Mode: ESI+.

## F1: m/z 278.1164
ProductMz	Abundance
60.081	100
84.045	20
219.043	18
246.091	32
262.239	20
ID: Composition C10H20N3O4S+; not identified further. tR 7.1 min. CE 50.
Peak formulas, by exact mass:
  246.091 = C9H16N3O3S+ (loss of CH4O)
  219.043 = C7H11N2O4S+ (loss of C3H9N)
  84.045 = C4H6NO+
  60.081 = C3H10N+

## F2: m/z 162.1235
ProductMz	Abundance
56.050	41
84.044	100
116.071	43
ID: Composition C6H16N3O2+; not identified further. tR 6.2 min. CE 50.
Peak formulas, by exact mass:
  116.071 = C5H10NO2+ (loss of CH6N2)
  84.044 = C4H6NO+ (loss of C2H10N2O)
  56.050 = C3H6N+

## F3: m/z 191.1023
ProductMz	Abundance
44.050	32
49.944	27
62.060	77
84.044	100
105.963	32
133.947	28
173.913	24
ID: Likely formula C7H14N2O4 ([M+H]+, ion C7H15N2O4+). tR 9.7 min. CE 50.
Chance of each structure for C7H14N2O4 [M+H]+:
  2-amino-5-(2-aminoethoxy)-5-oxopentanoic acid, NCCOC(=O)CCC(N)C(=O)O 0.21
  4-amino-5-(2-aminoethoxy)-5-oxopentanoic acid, NCCOC(=O)C(N)CCC(=O)O 0.11
  n5-(2-hydroxyethyl)-l-glutamine, NC(CCC(=O)NCCO)C(=O)O 0.11
  other 0.57
Peak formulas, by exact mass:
  84.044 = C4H6NO+
  62.060 = C2H8NO+
  44.050 = C2H6N+

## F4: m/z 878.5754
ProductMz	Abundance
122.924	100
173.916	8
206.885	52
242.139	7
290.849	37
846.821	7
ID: Unassigned. tR 7.5 min. CE 50.

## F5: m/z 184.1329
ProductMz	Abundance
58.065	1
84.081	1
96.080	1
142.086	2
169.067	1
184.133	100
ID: Composition C10H18NO2+; not identified further. tR 6.1 min. CE 50.
Peak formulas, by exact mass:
  184.133 = C10H18NO2+ (precursor)
  142.086 = C7H12NO2+ (loss of C3H6)
  96.080 = C6H10N+ (loss of C4H8O2)
  84.081 = C5H10N+
  58.065 = C3H8N+

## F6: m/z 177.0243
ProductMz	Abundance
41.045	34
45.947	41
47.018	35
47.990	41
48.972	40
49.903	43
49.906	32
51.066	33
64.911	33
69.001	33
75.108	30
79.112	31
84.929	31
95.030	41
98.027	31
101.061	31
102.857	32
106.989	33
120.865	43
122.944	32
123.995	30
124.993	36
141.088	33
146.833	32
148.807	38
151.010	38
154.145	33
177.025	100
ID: No confident match or formula. tR 10.1 min. CE 50.

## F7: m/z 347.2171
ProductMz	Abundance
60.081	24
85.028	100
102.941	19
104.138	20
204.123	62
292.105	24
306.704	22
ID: Composition C16H31N2O6+; not identified further. tR 5.5 min. CE 50.
Peak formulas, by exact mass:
  204.123 = C9H18NO4+
  85.028 = C4H5O2+
  60.081 = C3H10N+

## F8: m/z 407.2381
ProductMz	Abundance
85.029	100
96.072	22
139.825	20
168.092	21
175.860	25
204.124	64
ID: Composition C18H35N2O8+; not identified further. Another ion of the same compound would help confirm this. tR 4.9 min. CE 50.
Peak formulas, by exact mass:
  204.124 = C9H18NO4+
  85.029 = C4H5O2+

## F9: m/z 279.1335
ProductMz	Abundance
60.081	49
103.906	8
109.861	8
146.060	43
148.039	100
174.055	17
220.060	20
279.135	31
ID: Tentative composition C14H19N2O4+. tR 5.6 min. CE 50.
Peak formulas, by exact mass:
  279.135 = C14H19N2O4+ (precursor)
  220.060 = C11H10NO4+ (loss of C3H9N)
  174.055 = C10H8NO2+
  148.039 = C8H6NO2+
  146.060 = C9H8NO+
  60.081 = C3H10N+

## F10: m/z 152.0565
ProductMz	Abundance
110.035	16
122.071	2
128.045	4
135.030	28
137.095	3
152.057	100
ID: Composition C5H6N5O+; not identified further. tR 4.9 min. CE 50.
Peak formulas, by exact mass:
  152.057 = C5H6N5O+ (precursor)
  135.030 = C5H3N4O+ (loss of NH3)
  110.035 = C4H4N3O+ (loss of CH2N2)

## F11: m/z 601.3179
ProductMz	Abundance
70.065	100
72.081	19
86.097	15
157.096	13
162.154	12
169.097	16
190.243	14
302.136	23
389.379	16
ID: Likely formula C26H44N6O10 ([M+H]+, ion C26H45N6O10+). tR 7.1 min. CE 50.
Peak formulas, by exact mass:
  302.136 = C14H22O7+•
  169.097 = C8H13N2O2+
  157.096 = C7H13N2O2+
  86.097 = C5H12N+
  72.081 = C4H10N+
  70.065 = C4H8N+

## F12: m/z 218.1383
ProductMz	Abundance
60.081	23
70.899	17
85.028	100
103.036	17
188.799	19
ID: Composition C10H20NO4+; not identified further. tR 4.7 min. CE 50.
Peak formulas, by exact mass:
  85.028 = C4H5O2+
  60.081 = C3H10N+

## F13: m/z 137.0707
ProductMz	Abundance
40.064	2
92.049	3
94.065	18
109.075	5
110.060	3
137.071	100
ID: Composition C7H9N2O+; not identified further. tR 4.9 min. CE 50.
Peak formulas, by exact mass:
  137.071 = C7H9N2O+ (precursor)
  110.060 = C6H8NO+ (loss of HCN)
  94.065 = C6H8N+ (loss of HNCO)
  92.049 = C6H6N+ (loss of CH3NO)

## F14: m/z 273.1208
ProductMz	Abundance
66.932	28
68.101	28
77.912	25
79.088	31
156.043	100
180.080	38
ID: Unassigned. tR 5.9 min. CE 50.

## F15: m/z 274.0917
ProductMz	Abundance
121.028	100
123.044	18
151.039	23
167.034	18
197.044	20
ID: Composition C11H16NO7+; not identified further. tR 10.7 min. CE 50.
Peak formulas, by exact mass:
  197.044 = C9H9O5+ (loss of C2H7NO2)
  167.034 = C8H7O4+
  151.039 = C8H7O3+
  123.044 = C7H7O2+
  121.028 = C7H5O2+

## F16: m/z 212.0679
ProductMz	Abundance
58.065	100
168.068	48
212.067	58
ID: Composition C8H15KNO3+; not identified further. Another ion of the same compound would help confirm this. tR 7.1 min. CE 50.
Peak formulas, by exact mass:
  212.067 = C8H15KNO3+ (precursor)
  58.065 = C3H8N+

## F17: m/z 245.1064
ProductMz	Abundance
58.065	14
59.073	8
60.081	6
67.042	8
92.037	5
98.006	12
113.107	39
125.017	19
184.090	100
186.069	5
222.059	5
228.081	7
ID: Composition C9H17N4O2S+; not identified further. tR 8.8 min. CE 50.
Peak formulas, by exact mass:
  228.081 = C9H14N3O2S+ (loss of NH3)
  186.069 = C7H12N3OS+ (loss of C2H5NO)
  184.090 = C8H14N3S+ (loss of CH3NO2)
  125.017 = C5H5N2S+
  113.107 = C6H13N2+
  98.006 = C4H4NS+
  60.081 = C3H10N+
  58.065 = C3H8N+

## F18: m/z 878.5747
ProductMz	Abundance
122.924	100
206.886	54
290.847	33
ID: No confident match or formula. tR 7.7 min. CE 50.

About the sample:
Species: Homo sapiens (uninfected)
Mass spectrometer: Thermo Orbitrap Exploris 240
Time: 12 h
Health: uninfected
Treatment: vehicle (DMSO)
Material: red blood cells
This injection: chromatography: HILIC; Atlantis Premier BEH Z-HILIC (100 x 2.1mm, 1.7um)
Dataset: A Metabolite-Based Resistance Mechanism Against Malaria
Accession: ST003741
